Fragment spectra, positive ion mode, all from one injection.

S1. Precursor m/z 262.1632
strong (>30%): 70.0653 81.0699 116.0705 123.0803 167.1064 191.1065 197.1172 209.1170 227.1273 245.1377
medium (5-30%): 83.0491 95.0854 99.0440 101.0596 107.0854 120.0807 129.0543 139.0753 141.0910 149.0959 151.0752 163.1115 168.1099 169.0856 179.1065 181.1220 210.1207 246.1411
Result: Composition C12H24NO5+; not identified further. Retention 104 s.
Peak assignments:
81.0699 = C6H9+
83.0491 = C5H7O+
95.0854 = C7H11+
99.0440 = C5H7O2+
101.0596 = C5H9O2+
107.0854 = C8H11+
129.0543 = C6H9O3+
139.0753 = C8H11O2+
141.0910 = C8H13O2+
151.0752 = C9H11O2+
163.1115 = C11H15O+
167.1064 = C10H15O2+
169.0856 = C9H13O3+
179.1065 = C11H15O2+
181.1220 = C11H17O2+
191.1065 = C12H15O2+
197.1172 = C11H17O3+
209.1170 = C12H17O3+
227.1273 = C12H19O4+
245.1377 = C12H21O5+

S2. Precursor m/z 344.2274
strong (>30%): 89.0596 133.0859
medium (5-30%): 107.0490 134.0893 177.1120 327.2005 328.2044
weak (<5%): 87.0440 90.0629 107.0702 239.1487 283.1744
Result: [M+NH4]+ of C14H30O8: heptaethylene glycol, OCCOCCOCCOCCOCCOCCOCCO. Likely class: Organooxygen compounds. Retention 106 s.
Peak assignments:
89.0596 = C4H9O2+ (piece *CCOCCO)
107.0490 = C7H7O+
133.0859 = C6H13O3+ (piece *CCOCCOCCO)
177.1120 = C8H17O4+ (piece *CCOCCOCCOCCO)
327.2005 = C14H31O8+
Possible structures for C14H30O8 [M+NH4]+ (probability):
heptaethylene glycol, OCCOCCOCCOCCOCCOCCOCCO, p=96%
not listed, p=4%

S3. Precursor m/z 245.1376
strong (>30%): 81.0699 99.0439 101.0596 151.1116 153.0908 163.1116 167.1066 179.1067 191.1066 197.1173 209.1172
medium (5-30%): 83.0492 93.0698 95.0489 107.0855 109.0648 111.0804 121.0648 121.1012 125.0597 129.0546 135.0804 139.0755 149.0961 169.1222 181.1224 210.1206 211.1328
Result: Composition C12H21O5+; not identified further. Retention 111 s.
Peak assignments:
81.0699 = C6H9+
83.0492 = C5H7O+
93.0698 = C7H9+
95.0489 = C6H7O+
99.0439 = C5H7O2+
101.0596 = C5H9O2+
107.0855 = C8H11+
109.0648 = C7H9O+
111.0804 = C7H11O+
121.0648 = C8H9O+
125.0597 = C7H9O2+
129.0546 = C6H9O3+
135.0804 = C9H11O+
139.0755 = C8H11O2+
151.1116 = C10H15O+
153.0908 = C9H13O2+
163.1116 = C11H15O+
167.1066 = C10H15O2+
169.1222 = C10H17O2+
179.1067 = C11H15O2+
181.1224 = C11H17O2+
191.1066 = C12H15O2+
197.1173 = C11H17O3+
209.1172 = C12H17O3+

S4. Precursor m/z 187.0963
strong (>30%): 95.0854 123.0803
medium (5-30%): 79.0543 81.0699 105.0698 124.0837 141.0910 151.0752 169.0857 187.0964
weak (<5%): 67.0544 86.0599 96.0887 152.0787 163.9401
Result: Composition C9H15O4+; not identified further. Retention 113 s.
Peak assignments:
79.0543 = C6H7+
81.0699 = C6H9+
95.0854 = C7H11+
105.0698 = C8H9+
141.0910 = C8H13O2+
151.0752 = C9H11O2+
169.0857 = C9H13O3+
187.0964 = C9H15O4+ precursor

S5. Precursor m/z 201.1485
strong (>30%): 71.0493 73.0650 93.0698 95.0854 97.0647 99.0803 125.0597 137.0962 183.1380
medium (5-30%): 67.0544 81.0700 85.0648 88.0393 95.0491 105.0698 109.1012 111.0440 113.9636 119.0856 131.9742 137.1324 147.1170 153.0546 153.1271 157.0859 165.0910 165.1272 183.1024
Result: Composition C11H21O3+; not identified further. Retention 110 s.
Peak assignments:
67.0544 = C5H7+
71.0493 = C4H7O+
73.0650 = C4H9O+
81.0700 = C6H9+
85.0648 = C5H9O+
93.0698 = C7H9+
95.0491 = C6H7O+
95.0854 = C7H11+
97.0647 = C6H9O+
99.0803 = C6H11O+
105.0698 = C8H9+
109.1012 = C8H13+
119.0856 = C9H11+
137.0962 = C9H13O+
137.1324 = C10H17+
147.1170 = C11H15+
153.1271 = C10H17O+
157.0859 = C8H13O3+
165.1272 = C11H17O+
183.1380 = C11H19O2+

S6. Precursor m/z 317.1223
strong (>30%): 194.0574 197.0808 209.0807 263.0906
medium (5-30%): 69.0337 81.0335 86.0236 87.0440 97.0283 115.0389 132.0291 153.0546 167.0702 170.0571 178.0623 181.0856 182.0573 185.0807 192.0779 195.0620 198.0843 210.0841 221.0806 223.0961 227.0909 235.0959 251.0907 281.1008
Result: Likely formula C14H20O8 ([M+H]+, ion C14H21O8+). Retention 103 s.
Peak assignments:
69.0337 = C4H5O+
81.0335 = C5H5O+
87.0440 = C4H7O2+
97.0283 = C5H5O2+
115.0389 = C5H7O3+
153.0546 = C8H9O3+
167.0702 = C9H11O3+
181.0856 = C10H13O3+
185.0807 = C9H13O4+
197.0808 = C10H13O4+
209.0807 = C11H13O4+
221.0806 = C12H13O4+
223.0961 = C12H15O4+
227.0909 = C11H15O5+
235.0959 = C13H15O4+
251.0907 = C13H15O5+
263.0906 = C14H15O5+
281.1008 = C14H17O6+

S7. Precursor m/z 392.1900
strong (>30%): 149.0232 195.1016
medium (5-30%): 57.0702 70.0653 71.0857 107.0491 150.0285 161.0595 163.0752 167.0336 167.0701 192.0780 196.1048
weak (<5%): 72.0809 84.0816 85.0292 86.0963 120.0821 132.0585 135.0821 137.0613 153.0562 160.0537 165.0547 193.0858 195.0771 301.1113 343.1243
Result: Likely formula C17H26O9 ([M+NH4]+, ion C17H30NO9+). Retention 111 s.
Peak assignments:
57.0702 = C4H9+
71.0857 = C5H11+
107.0491 = C7H7O+
149.0232 = C8H5O3+
161.0595 = C10H9O2+
163.0752 = C10H11O2+
167.0336 = C8H7O4+
167.0701 = C9H11O3+
193.0858 = C11H13O3+
195.1016 = C11H15O3+
Possible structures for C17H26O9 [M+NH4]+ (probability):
CCC(O)c1cc(OC)c(OC2OC(CO)C(O)C(O)C2O)c(OC)c1, p=26%
not listed, p=74%

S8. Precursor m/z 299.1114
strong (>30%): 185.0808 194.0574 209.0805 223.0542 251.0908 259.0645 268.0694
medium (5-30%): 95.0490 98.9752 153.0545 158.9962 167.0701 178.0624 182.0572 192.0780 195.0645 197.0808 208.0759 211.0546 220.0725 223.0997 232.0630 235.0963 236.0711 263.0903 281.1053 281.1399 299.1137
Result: Composition C14H19O7+; not identified further. Retention 102 s.
Peak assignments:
95.0490 = C6H7O+
153.0545 = C8H9O3+
167.0701 = C9H11O3+
185.0808 = C9H13O4+
195.0645 = C10H11O4+
197.0808 = C10H13O4+
209.0805 = C11H13O4+
235.0963 = C13H15O4+
251.0908 = C13H15O5+
263.0903 = C14H15O5+
299.1137 = C14H19O7+ precursor

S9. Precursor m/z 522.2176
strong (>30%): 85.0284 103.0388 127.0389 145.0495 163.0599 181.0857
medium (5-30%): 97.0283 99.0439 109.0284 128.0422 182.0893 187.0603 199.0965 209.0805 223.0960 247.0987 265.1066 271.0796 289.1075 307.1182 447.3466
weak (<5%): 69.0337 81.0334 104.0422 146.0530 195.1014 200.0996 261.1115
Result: Likely formula C22H32O13 ([M+NH4]+, ion C22H36NO13+). Retention 114 s.
Peak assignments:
69.0337 = C4H5O+
81.0334 = C5H5O+
85.0284 = C4H5O2+
97.0283 = C5H5O2+
99.0439 = C5H7O2+
103.0388 = C4H7O3+
109.0284 = C6H5O2+
127.0389 = C6H7O3+
145.0495 = C6H9O4+
163.0599 = C6H11O5+
181.0857 = C10H13O3+
187.0603 = C8H11O5+
199.0965 = C10H15O4+
209.0805 = C11H13O4+
223.0960 = C12H15O4+
261.1115 = C15H17O4+
265.1066 = C14H17O5+
271.0796 = C12H15O7+

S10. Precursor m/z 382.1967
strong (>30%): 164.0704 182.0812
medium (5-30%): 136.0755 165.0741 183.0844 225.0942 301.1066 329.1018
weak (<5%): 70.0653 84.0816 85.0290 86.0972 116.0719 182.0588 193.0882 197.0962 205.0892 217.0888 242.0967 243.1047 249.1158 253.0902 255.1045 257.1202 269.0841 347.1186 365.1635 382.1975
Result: Likely formula C18H27N3O6 ([M+H]+, ion C18H28N3O6+). Retention 107 s.
Peak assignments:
70.0653 = C4H8N+
86.0972 = C5H12N+
136.0755 = C8H10NO+
164.0704 = C9H10NO2+
182.0812 = C9H12NO3+
197.0962 = C14H13O+
382.1975 = C18H28N3O6+ precursor
Possible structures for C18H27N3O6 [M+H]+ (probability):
Ser-Ile-Tyr, CCC(C)C(NC(=O)C(N)CO)C(=O)NC(Cc1ccc(O)cc1)C(=O)O, p=5%
Leu-Ser-Tyr, CC(C)CC(N)C(=O)NC(CO)C(=O)NC(Cc1ccc(O)cc1)C(=O)O, p=4%
Ser-Leu-Tyr, CC(C)CC(NC(=O)C(N)CO)C(=O)NC(Cc1ccc(O)cc1)C(=O)O, p=3%
Ile-Ser-Tyr, CCC(C)C(N)C(=O)NC(CO)C(=O)NC(Cc1ccc(O)cc1)C(=O)O, p=3%
not listed, p=85%

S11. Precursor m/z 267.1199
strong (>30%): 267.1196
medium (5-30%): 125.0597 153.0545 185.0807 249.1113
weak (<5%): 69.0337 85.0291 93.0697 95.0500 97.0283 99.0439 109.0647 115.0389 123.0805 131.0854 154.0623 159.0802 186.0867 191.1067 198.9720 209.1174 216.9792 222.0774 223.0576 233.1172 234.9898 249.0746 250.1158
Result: Likely formula C12H20O5 ([M+Na]+, ion C12H20NaO5+). Retention 104 s.
Peak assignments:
69.0337 = C4H5O+
85.0291 = C4H5O2+
93.0697 = C7H9+
95.0500 = C6H7O+
97.0283 = C5H5O2+
99.0439 = C5H7O2+
109.0647 = C7H9O+
115.0389 = C5H7O3+
125.0597 = C7H9O2+
131.0854 = C10H11+
153.0545 = C8H9O3+
159.0802 = C11H11O+
185.0807 = C9H13O4+
191.1067 = C12H15O2+
209.1174 = C12H17O3+
223.0576 = C9H12NaO5+
249.1113 = C12H18NaO4+
267.1196 = C12H20NaO5+ precursor

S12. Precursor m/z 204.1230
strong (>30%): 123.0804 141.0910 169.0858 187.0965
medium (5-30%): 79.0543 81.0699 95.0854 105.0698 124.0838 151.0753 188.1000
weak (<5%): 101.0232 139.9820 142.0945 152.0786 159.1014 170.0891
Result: Likely formula C9H14O4 ([M+NH4]+, ion C9H18NO4+). Retention 114 s.
Peak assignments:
79.0543 = C6H7+
81.0699 = C6H9+
95.0854 = C7H11+
105.0698 = C8H9+
141.0910 = C8H13O2+
151.0753 = C9H11O2+
169.0858 = C9H13O3+
187.0965 = C9H15O4+

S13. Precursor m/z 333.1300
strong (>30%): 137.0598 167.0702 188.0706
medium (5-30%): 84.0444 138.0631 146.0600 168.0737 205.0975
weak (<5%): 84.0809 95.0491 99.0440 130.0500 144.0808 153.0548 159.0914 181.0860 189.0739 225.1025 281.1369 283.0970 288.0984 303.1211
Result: Composition C18H21O6+; not identified further. Retention 102 s.
Peak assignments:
137.0598 = C8H9O2+
167.0702 = C9H11O3+

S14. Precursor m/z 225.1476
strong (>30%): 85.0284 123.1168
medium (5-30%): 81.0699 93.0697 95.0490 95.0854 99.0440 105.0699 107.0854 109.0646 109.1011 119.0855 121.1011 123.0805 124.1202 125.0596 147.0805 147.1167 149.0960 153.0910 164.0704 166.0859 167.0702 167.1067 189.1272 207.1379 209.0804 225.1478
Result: Composition C13H21O3+; not identified further. Retention 107 s.
Peak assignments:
81.0699 = C6H9+
85.0284 = C4H5O2+
93.0697 = C7H9+
95.0490 = C6H7O+
95.0854 = C7H11+
99.0440 = C5H7O2+
105.0699 = C8H9+
107.0854 = C8H11+
109.0646 = C7H9O+
109.1011 = C8H13+
119.0855 = C9H11+
123.1168 = C9H15+
125.0596 = C7H9O2+
147.0805 = C10H11O+
147.1167 = C11H15+
153.0910 = C9H13O2+
167.0702 = C9H11O3+
167.1067 = C10H15O2+
189.1272 = C13H17O+
207.1379 = C13H19O2+
225.1478 = C13H21O3+ precursor

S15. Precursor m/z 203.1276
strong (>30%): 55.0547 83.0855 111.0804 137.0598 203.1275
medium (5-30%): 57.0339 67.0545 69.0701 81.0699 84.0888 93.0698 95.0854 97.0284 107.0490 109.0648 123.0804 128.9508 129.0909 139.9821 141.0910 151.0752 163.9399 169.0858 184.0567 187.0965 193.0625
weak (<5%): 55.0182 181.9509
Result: Composition C10H19O4+; not identified further. Retention 103 s.
Peak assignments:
55.0182 = C3H3O+
55.0547 = C4H7+
57.0339 = C3H5O+
67.0545 = C5H7+
69.0701 = C5H9+
81.0699 = C6H9+
83.0855 = C6H11+
93.0698 = C7H9+
95.0854 = C7H11+
97.0284 = C5H5O2+
107.0490 = C7H7O+
109.0648 = C7H9O+
111.0804 = C7H11O+
129.0909 = C7H13O2+
137.0598 = C8H9O2+
141.0910 = C8H13O2+
151.0752 = C9H11O2+
169.0858 = C9H13O3+
187.0965 = C9H15O4+
203.1275 = C10H19O4+ precursor

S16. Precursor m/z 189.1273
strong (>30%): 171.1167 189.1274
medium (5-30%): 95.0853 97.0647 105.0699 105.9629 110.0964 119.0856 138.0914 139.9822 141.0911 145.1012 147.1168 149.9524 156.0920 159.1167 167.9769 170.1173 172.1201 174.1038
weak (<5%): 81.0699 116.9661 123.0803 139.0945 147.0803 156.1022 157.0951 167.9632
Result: Composition C13H17O+; not identified further. Retention 109 s.
Peak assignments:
81.0699 = C6H9+
95.0853 = C7H11+
97.0647 = C6H9O+
105.0699 = C8H9+
119.0856 = C9H11+
145.1012 = C11H13+
147.0803 = C10H11O+
147.1168 = C11H15+
159.1167 = C12H15+
171.1167 = C13H15+
189.1274 = C13H17O+ precursor
Possible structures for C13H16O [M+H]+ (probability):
2-methyl-3-prop-2-enyl-1,6,7,7a-tetrahydroinden-5-one, C=CCC1=C(C)CC2CCC(=O)C=C12, p=14%
5-ethenyl-4a-methyl-3,4,7,8-tetrahydronaphthalen-2-one, C=CC1=CCCC2=CC(=O)CCC12C, p=6%
3,6-dimethyltricyclo[6.3.0.01,4]undeca-2,6-dien-9-one, CC1=CC2C(=O)CCC23C=C(C)C3C1, p=5%
not listed, p=75%

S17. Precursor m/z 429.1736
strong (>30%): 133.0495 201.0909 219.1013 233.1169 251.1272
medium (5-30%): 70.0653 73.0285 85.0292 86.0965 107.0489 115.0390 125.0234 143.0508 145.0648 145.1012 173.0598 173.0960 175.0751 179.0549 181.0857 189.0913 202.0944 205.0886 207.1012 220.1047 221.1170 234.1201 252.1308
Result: Composition C20H29O10+; not identified further. Retention 109 s.
Peak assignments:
73.0285 = C3H5O2+
85.0292 = C4H5O2+
107.0489 = C7H7O+
115.0390 = C5H7O3+
125.0234 = C6H5O3+
133.0495 = C5H9O4+
145.0648 = C10H9O+
145.1012 = C11H13+
173.0598 = C11H9O2+
173.0960 = C12H13O+
175.0751 = C11H11O2+
179.0549 = C6H11O6+
181.0857 = C10H13O3+
189.0913 = C12H13O2+
201.0909 = C13H13O2+
207.1012 = C12H15O3+
219.1013 = C13H15O3+
221.1170 = C13H17O3+
233.1169 = C14H17O3+
251.1272 = C14H19O4+

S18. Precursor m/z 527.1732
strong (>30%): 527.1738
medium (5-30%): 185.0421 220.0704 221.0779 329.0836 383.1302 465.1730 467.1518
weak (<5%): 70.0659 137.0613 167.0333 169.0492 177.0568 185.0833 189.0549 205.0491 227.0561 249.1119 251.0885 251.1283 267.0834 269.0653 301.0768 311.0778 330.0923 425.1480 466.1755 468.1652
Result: Likely formula C22H32O13 ([M+Na]+, ion C22H32NaO13+). Likely class: Saccharolipids. Retention 114 s.
Peak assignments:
167.0333 = C8H7O4+
169.0492 = C8H9O4+
185.0421 = C6H10NaO5+
189.0549 = C11H9O3+
205.0491 = C11H9O4+
221.0779 = C10H14NaO4+
227.0561 = C10H11O6+
249.1119 = C14H17O4+
251.0885 = C11H16NaO5+
251.1283 = C14H19O4+
267.0834 = C11H16NaO6+
301.0768 = C9H17O11+
311.0778 = C14H15O8+
329.0836 = C12H18NaO9+
465.1730 = C21H30NaO10+
467.1518 = C20H28NaO11+
527.1738 = C22H32NaO13+ precursor
Possible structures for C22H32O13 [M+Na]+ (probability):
COc1cc(CCO)cc(OC)c1OC1OC(COC(=O)CC(C)(O)CC(=O)O)C(O)C(O)C1O (in silico), p=10%
COc1cc(CC(O)CO)ccc1OC1OC(COC(=O)CC(C)(O)CC(=O)O)C(O)C(O)C1O (in silico), p=4%
not listed, p=86%

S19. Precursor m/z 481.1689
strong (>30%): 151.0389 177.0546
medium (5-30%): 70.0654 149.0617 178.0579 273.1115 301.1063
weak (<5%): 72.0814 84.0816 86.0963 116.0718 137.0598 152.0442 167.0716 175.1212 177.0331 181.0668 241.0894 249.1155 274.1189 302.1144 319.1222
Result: Likely formula C23H28O11 ([M+H]+, ion C23H29O11+). Retention 110 s.
Peak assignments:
137.0598 = C8H9O2+
151.0389 = C8H7O3+
177.0546 = C10H9O3+
273.1115 = C16H17O4+
301.1063 = C17H17O5+

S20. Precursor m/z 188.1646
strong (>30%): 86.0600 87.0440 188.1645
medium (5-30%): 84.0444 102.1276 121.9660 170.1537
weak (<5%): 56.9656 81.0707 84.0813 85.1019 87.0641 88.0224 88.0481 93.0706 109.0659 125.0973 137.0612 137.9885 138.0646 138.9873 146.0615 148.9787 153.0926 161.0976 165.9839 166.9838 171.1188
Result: Likely formula C10H21NO2 ([M+H]+, ion C10H22NO2+). Likely class: Carboxylic acids and derivatives. Retention 106 s.
Peak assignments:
81.0707 = C6H9+
84.0444 = C4H6NO+
85.1019 = C6H13+
86.0600 = C4H8NO+
87.0440 = C4H7O2+
102.1276 = C6H16N+
170.1537 = C10H20NO+
188.1645 = C10H22NO2+ precursor
Possible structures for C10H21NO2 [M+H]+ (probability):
4-(hexylamino)butanoic acid, CCCCCCNCCCC(=O)O, p=46%
not listed, p=54%

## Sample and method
Species: Homo sapiens
Instrument: Q Exactive
Preparation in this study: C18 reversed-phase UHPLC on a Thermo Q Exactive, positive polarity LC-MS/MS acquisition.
Run details: material: feces; method: C18 RP-UHPLC, positive mode, Q Exactive
Data set: ONR HumanStudy
Tags: Sleep
